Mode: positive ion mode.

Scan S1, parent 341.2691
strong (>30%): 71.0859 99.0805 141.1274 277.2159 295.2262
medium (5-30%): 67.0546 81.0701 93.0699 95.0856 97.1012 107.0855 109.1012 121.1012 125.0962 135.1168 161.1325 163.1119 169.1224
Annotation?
C20H37O4+; most likely C20H36O4 as [M+H]+. No structure assigned. tR 303 s.
Peak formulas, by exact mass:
  295.2262 C18H31O3+ (loss of C2H6O)
  277.2159 C18H29O2+ (loss of C2H8O2)
  169.1224 C10H17O2+
  163.1119 C11H15O+
  161.1325 C12H17+
  141.1274 C9H17O+
  135.1168 C10H15+
  125.0962 C8H13O+
  109.1012 C8H13+
  107.0855 C8H11+
  99.0805 C6H11O+
  97.1012 C7H13+
  95.0856 C7H11+
  93.0699 C7H9+
  81.0701 C6H9+
  71.0859 C5H11+
  67.0546 C5H7+

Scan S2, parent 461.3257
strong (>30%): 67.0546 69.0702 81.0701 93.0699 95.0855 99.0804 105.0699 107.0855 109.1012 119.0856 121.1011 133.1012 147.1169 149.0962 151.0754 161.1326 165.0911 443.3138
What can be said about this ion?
Composition C28H45O5+; not identified further. tR 304 s.
Peak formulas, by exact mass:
  443.3138 C28H43O4+ (loss of H2O)
  165.0911 C10H13O2+
  161.1326 C12H17+
  151.0754 C9H11O2+
  149.0962 C10H13O+
  147.1169 C11H15+
  133.1012 C10H13+
  119.0856 C9H11+
  109.1012 C8H13+
  107.0855 C8H11+
  105.0699 C8H9+
  99.0804 C6H11O+
  95.0855 C7H11+
  93.0699 C7H9+
  81.0701 C6H9+
  69.0702 C5H9+
  67.0546 C5H7+

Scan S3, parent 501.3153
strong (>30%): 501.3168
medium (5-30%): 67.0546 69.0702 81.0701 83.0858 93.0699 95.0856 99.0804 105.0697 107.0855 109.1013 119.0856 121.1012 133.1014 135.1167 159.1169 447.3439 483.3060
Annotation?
Ion C28H46NaO6+; neutral C28H46O6, RDBE 6; structure open. tR 304 s.
Peak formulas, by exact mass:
  501.3168 precursor
  483.3060 C28H44NaO5+ (loss of H2O)
  159.1169 C12H15+
  135.1167 C10H15+
  133.1014 C10H13+
  119.0856 C9H11+
  109.1013 C8H13+
  107.0855 C8H11+
  105.0697 C8H9+
  99.0804 C6H11O+
  95.0856 C7H11+
  93.0699 C7H9+
  83.0858 C6H11+
  81.0701 C6H9+
  69.0702 C5H9+
  67.0546 C5H7+

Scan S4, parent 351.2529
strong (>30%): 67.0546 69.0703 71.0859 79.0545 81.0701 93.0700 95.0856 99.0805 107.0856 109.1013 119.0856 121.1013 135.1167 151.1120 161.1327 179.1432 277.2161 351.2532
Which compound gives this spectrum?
Composition C21H35O4+; not identified further. tR 305 s.
Peak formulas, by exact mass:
  351.2532 precursor
  277.2161 C18H29O2+ (loss of C3H6O2)
  179.1432 C12H19O+
  161.1327 C12H17+
  151.1120 C10H15O+
  135.1167 C10H15+
  119.0856 C9H11+
  109.1013 C8H13+
  107.0856 C8H11+
  99.0805 C6H11O+
  95.0856 C7H11+
  93.0700 C7H9+
  81.0701 C6H9+
  79.0545 C6H7+
  71.0859 C5H11+
  69.0703 C5H9+
  67.0546 C5H7+

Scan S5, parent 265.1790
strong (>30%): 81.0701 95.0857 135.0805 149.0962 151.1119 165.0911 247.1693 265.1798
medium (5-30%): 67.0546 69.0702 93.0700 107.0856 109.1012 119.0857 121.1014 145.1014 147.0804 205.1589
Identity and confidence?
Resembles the [M+H-2H2O]+ spectrum of FA 18:2;O3 (m/z 293.2111); the precursor differs by -C2H4. That gives C16H25O3+. The scaffold is a hypothesis. tR 305 s.
Peak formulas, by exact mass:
  265.1798 precursor
  247.1693 C16H23O2+ (loss of H2O)
  151.1119 C10H15O+
  149.0962 C10H13O+
  145.1014 C11H13+
  135.0805 C9H11O+
  119.0857 C9H11+
  109.1012 C8H13+
  107.0856 C8H11+
  95.0857 C7H11+
  93.0700 C7H9+
  81.0701 C6H9+
  69.0702 C5H9+
  67.0546 C5H7+

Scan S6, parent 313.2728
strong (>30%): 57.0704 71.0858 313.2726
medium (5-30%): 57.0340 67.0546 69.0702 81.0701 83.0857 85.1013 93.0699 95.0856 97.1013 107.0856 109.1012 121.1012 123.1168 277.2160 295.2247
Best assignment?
Composition C19H37O3+; not identified further. Possibly formed in the source. tR 307 s.
Peak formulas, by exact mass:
  313.2726 precursor
  123.1168 C9H15+
  109.1012 C8H13+
  107.0856 C8H11+
  97.1013 C7H13+
  95.0856 C7H11+
  93.0699 C7H9+
  85.1013 C6H13+
  83.0857 C6H11+
  81.0701 C6H9+
  71.0858 C5H11+
  69.0702 C5H9+
  67.0546 C5H7+
  57.0704 C4H9+
  57.0340 C3H5O+

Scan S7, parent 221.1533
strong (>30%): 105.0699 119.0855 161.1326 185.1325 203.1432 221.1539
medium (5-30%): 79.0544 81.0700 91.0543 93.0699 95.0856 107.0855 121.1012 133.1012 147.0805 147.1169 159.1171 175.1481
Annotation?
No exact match. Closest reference: Walleminone, C=C1CC(O)C(O)C(C)C(=O)CC2C1CC2(C)C ([M+H-H2O]+ 235.1693), shifted by -14.0157 (-CH2). That gives C14H21O2+. The scaffold is a hypothesis. tR 308 s.
Peak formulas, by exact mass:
  221.1539 precursor
  203.1432 C14H19O+ (loss of H2O)
  185.1325 C14H17+ (loss of 2 H2O)
  175.1481 C13H19+ (loss of CH2O2)
  161.1326 C12H17+ (loss of C2H4O2)
  159.1171 C12H15+ (loss of C2H6O2)
  147.1169 C11H15+ (loss of C3H6O2)
  147.0805 C10H11O+ (loss of C4H10O)
  133.1012 C10H13+ (loss of C4H8O2)
  119.0855 C9H11+
  107.0855 C8H11+
  105.0699 C8H9+
  95.0856 C7H11+
  93.0699 C7H9+
  91.0543 C7H7+
  81.0700 C6H9+
  79.0544 C6H7+

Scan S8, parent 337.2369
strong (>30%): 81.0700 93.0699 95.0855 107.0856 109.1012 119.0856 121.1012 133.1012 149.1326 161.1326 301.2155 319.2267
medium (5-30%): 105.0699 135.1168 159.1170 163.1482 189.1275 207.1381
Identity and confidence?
Composition C20H33O4+; not identified further. tR 309 s.
Peak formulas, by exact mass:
  319.2267 C20H31O3+ (loss of H2O)
  301.2155 C20H29O2+ (loss of 2 H2O)
  207.1381 C13H19O2+
  189.1275 C13H17O+
  163.1482 C12H19+
  161.1326 C12H17+
  159.1170 C12H15+
  149.1326 C11H17+
  135.1168 C10H15+
  133.1012 C10H13+
  119.0856 C9H11+
  109.1012 C8H13+
  107.0856 C8H11+
  105.0699 C8H9+
  95.0855 C7H11+
  93.0699 C7H9+
  81.0700 C6H9+

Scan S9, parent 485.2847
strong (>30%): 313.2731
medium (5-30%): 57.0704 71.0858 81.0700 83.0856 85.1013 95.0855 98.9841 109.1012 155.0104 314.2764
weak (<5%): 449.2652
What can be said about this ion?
C22H45O9P, [M+H]+: LPG 16:0 or an isomer (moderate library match). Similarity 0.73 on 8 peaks. tR 309 s.
Peak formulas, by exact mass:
  449.2652 C22H42O7P+ (loss of 2 H2O)
  313.2731 C19H37O3+
  155.0104 C3H8O5P+
  109.1012 C8H13+

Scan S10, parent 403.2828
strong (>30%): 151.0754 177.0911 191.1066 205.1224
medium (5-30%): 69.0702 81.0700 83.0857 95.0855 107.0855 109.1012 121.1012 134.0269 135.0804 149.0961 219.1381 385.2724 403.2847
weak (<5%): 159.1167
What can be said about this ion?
Composition C25H39O4+; not identified further. tR 310 s.
Peak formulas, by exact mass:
  403.2847 precursor
  385.2724 C25H37O3+ (loss of H2O)
  219.1381 C14H19O2+
  205.1224 C13H17O2+
  191.1066 C12H15O2+
  177.0911 C11H13O2+
  159.1167 C12H15+
  151.0754 C9H11O2+
  149.0961 C10H13O+
  135.0804 C9H11O+
  109.1012 C8H13+
  107.0855 C8H11+
  95.0855 C7H11+
  83.0857 C6H11+
  81.0700 C6H9+
  69.0702 C5H9+

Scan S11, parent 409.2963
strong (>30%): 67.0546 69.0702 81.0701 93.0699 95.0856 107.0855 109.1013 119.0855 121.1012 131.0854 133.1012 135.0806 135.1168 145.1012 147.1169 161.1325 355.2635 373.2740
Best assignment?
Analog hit: Deoxycholic acid | CC(CCC(=O)O)C1CCC2C3CCC4CC(O)CCC4(C)C3CC(O)C12C | [M+H-H2O]+ | delta +34.0055 | +H2O2. That gives C24H41O5+. The formula is firmer than the structure. tR 310 s.
Peak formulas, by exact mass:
  373.2740 C24H37O3+ (loss of 2 H2O)
  355.2635 C24H35O2+ (loss of 3 H2O)
  161.1325 C12H17+
  147.1169 C11H15+
  145.1012 C11H13+
  135.1168 C10H15+
  133.1012 C10H13+
  131.0854 C10H11+
  119.0855 C9H11+
  109.1013 C8H13+
  107.0855 C8H11+
  95.0856 C7H11+
  93.0699 C7H9+
  81.0701 C6H9+
  69.0702 C5H9+
  67.0546 C5H7+

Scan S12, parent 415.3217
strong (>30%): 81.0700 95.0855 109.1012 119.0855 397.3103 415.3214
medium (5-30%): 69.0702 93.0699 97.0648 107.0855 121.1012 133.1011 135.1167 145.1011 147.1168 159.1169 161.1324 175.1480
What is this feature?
Composition C27H43O3+; not identified further. tR 312 s.
Peak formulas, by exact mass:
  415.3214 precursor
  397.3103 C27H41O2+ (loss of H2O)
  175.1480 C13H19+
  161.1324 C12H17+
  159.1169 C12H15+
  147.1168 C11H15+
  145.1011 C11H13+
  135.1167 C10H15+
  133.1011 C10H13+
  119.0855 C9H11+
  109.1012 C8H13+
  107.0855 C8H11+
  97.0648 C6H9O+
  95.0855 C7H11+
  93.0699 C7H9+
  81.0700 C6H9+
  69.0702 C5H9+

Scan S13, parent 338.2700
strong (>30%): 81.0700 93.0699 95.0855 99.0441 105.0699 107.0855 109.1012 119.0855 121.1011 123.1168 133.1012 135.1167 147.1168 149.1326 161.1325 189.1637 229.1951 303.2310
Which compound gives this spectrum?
C20H36NO3+; most likely C20H32O3 as [M+NH4]+. No structure assigned. tR 312 s.
Peak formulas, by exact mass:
  303.2310 C20H31O2+ (loss of H2O + NH3)
  229.1951 C17H25+
  189.1637 C14H21+
  161.1325 C12H17+
  149.1326 C11H17+
  147.1168 C11H15+
  135.1167 C10H15+
  133.1012 C10H13+
  123.1168 C9H15+
  119.0855 C9H11+
  109.1012 C8H13+
  107.0855 C8H11+
  105.0699 C8H9+
  99.0441 C5H7O2+
  95.0855 C7H11+
  93.0699 C7H9+
  81.0700 C6H9+

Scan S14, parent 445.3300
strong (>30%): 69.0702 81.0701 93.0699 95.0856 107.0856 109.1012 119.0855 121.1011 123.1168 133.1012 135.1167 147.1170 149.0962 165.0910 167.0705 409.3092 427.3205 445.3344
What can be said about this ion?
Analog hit: Ergosterol peroxide | CC(C)C(C)C=CC(C)C1CCC2C1(C)CCC1C23C=CC2(CC(O)CCC12C)OO3 | [M+H]+ | delta +15.9949 | +O. Likely C28H44O4, observed as [M+H]+. Most simply an extra oxygen (hydroxylated or oxidized form), position undetermined. The formula is firmer than the structure. tR 313 s.
Peak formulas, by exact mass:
  445.3344 precursor
  427.3205 C28H43O3+ (loss of H2O)
  409.3092 C28H41O2+ (loss of 2 H2O)
  165.0910 C10H13O2+
  149.0962 C10H13O+
  147.1170 C11H15+
  135.1167 C10H15+
  133.1012 C10H13+
  123.1168 C9H15+
  119.0855 C9H11+
  109.1012 C8H13+
  107.0856 C8H11+
  95.0856 C7H11+
  93.0699 C7H9+
  81.0701 C6H9+
  69.0702 C5H9+

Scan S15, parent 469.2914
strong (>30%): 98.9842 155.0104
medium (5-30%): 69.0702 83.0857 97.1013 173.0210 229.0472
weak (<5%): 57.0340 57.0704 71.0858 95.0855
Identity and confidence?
[M+H]+ of LPG O-16:1, C22H45O8P. tR 315 s.
Peak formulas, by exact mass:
  229.0472 C6H14O7P+
  173.0210 C3H10O6P+
  155.0104 C3H8O5P+
  98.9842 H4O4P+
  97.1013 C7H13+
  95.0855 C7H11+
  83.0857 C6H11+
  71.0858 C5H11+
  69.0702 C5H9+
  57.0704 C4H9+
  57.0340 C3H5O+

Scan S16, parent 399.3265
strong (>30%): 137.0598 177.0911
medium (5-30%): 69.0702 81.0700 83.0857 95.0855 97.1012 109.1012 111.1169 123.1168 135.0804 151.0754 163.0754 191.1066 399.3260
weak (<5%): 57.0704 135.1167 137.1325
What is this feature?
C27H43O2+; most likely C27H42O2 as [M+H]+. No structure assigned. Class: Prenol lipids. tR 315 s.
Peak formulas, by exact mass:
  399.3260 precursor
  191.1066 C12H15O2+
  177.0911 C11H13O2+
  163.0754 C10H11O2+
  151.0754 C9H11O2+
  137.1325 C10H17+
  137.0598 C8H9O2+
  135.1167 C10H15+
  135.0804 C9H11O+
  123.1168 C9H15+
  111.1169 C8H15+
  109.1012 C8H13+
  97.1012 C7H13+
  95.0855 C7H11+
  83.0857 C6H11+
  81.0700 C6H9+
  69.0702 C5H9+
  57.0704 C4H9+
Chance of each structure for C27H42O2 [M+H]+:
  CC(C)=CCCC(C)=CCCC(C)CCCC1(C)CCc2cc(O)cc(C)c2O1 30%
  something else 70%

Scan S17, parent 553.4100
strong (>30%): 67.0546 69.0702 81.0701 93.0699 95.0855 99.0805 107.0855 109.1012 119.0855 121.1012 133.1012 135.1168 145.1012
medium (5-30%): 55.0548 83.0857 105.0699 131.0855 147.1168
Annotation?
Composition C32H57O7+; not identified further. Another ion of the same compound would help confirm this. tR 315 s.
Peak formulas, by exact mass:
  147.1168 C11H15+
  145.1012 C11H13+
  135.1168 C10H15+
  133.1012 C10H13+
  131.0855 C10H11+
  119.0855 C9H11+
  109.1012 C8H13+
  107.0855 C8H11+
  105.0699 C8H9+
  99.0805 C6H11O+
  95.0855 C7H11+
  93.0699 C7H9+
  83.0857 C6H11+
  81.0701 C6H9+
  69.0702 C5H9+
  67.0546 C5H7+
  55.0548 C4H7+

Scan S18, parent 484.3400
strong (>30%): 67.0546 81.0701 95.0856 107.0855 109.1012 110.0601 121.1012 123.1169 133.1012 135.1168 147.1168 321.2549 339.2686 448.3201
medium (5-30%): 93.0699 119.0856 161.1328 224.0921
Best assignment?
C30H46NO4+; most likely C30H45NO4 as [M+H]+. No structure assigned. tR 316 s.
Peak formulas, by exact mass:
  448.3201 C30H42NO2+ (loss of 2 H2O)
  339.2686 C24H35O+
  224.0921 C11H14NO4+
  161.1328 C12H17+
  147.1168 C11H15+
  135.1168 C10H15+
  133.1012 C10H13+
  123.1169 C9H15+
  119.0856 C9H11+
  110.0601 C6H8NO+
  109.1012 C8H13+
  107.0855 C8H11+
  95.0856 C7H11+
  93.0699 C7H9+
  81.0701 C6H9+
  67.0546 C5H7+
Chance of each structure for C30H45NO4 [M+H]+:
  CC(CCC(=O)Nc1ccccc1O)C1CCC2C3CCC4CC(O)CCC4(C)C3CC(O)C12C (in silico) 13%
  something else 87%

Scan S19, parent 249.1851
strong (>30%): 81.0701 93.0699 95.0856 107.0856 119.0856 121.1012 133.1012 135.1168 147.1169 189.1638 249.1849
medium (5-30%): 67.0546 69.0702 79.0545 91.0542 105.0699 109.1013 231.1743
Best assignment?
Composition C16H25O2+; not identified further. tR 316 s.
Peak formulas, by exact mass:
  249.1849 precursor
  231.1743 C16H23O+ (loss of H2O)
  189.1638 C14H21+ (loss of C2H4O2)
  147.1169 C11H15+
  135.1168 C10H15+
  133.1012 C10H13+
  119.0856 C9H11+
  109.1013 C8H13+
  107.0856 C8H11+
  105.0699 C8H9+
  95.0856 C7H11+
  93.0699 C7H9+
  91.0542 C7H7+
  81.0701 C6H9+
  79.0545 C6H7+
  69.0702 C5H9+
  67.0546 C5H7+

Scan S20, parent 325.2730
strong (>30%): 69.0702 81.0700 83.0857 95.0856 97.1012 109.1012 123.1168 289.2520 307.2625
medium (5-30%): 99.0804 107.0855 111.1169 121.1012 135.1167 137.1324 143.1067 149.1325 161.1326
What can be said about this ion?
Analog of FA 18:2; mass difference +44.0262, +C2H4O. That gives C20H36O3 ([M+H]+). The formula is firmer than the structure. tR 317 s.
Peak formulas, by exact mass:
  307.2625 C20H35O2+ (loss of H2O)
  289.2520 C20H33O+ (loss of 2 H2O)
  161.1326 C12H17+
  149.1325 C11H17+
  143.1067 C8H15O2+
  137.1324 C10H17+
  135.1167 C10H15+
  123.1168 C9H15+
  111.1169 C8H15+
  109.1012 C8H13+
  107.0855 C8H11+
  99.0804 C6H11O+
  97.1012 C7H13+
  95.0856 C7H11+
  83.0857 C6H11+
  81.0700 C6H9+
  69.0702 C5H9+

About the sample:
Species: Homo sapiens
Acquired on: Q Exactive
Study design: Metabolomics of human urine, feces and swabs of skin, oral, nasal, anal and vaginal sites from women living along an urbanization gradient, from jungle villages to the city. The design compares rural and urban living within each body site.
Extract: ethanol-water (9:1)
Method: C18 positive ESI, Q Exactive
Clinical group: healthy
Material: feces
Study: Amerindians UrbanizationGradient
